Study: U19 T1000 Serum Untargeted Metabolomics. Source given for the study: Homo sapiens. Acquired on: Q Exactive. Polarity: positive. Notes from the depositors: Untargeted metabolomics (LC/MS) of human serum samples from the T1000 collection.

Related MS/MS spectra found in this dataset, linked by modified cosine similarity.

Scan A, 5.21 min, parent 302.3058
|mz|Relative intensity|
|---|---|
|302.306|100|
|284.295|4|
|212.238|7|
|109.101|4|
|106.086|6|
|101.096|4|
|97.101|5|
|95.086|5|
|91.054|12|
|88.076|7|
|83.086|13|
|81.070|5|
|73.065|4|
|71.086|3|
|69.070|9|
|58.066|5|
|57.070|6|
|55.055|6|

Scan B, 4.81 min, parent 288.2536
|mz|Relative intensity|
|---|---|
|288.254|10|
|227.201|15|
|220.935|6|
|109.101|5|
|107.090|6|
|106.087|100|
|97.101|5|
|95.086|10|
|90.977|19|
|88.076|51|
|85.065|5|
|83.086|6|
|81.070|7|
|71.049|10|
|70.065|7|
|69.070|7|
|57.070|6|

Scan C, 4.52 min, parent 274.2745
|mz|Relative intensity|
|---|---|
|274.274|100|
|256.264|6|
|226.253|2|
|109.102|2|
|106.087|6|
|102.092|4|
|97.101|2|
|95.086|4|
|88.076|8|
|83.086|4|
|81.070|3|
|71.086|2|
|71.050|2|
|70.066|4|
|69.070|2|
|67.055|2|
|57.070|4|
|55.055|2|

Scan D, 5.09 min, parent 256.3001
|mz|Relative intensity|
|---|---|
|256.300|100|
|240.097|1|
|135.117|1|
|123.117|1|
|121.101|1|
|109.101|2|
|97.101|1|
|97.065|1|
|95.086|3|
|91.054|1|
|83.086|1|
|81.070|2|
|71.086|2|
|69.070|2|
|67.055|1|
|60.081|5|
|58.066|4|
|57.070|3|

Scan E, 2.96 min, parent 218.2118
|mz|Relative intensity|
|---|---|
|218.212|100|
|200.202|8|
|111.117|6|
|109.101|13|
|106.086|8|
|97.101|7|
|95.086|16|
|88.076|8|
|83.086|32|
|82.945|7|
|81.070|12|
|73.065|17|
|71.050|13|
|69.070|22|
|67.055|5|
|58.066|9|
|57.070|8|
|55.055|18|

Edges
B vs C: delta m/z 13.979, +O -H2
A vs C: delta m/z 28.031, +C2H4
C vs E: delta m/z 56.063, +C4H8
A vs D: delta m/z 46.006, +CH2O2

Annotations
B: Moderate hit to Lauryl diethanolamide, CCCCCCCCCCCC(=O)N(CCO)CCO; C16H33NO3 as [M+H]+. The formula is firmer than the structure. The spectrum does not place double bonds or branches. Class: Lipids and lipid-like molecules > Fatty Acyls.
C: Ion formula C16H36NO2+; adduct and structure open.
A: Ion formula C18H40NO2+; adduct and structure open.
E: Ion formula C12H28NO2+; adduct and structure open.
D: Ion formula C17H38N+; adduct and structure open.
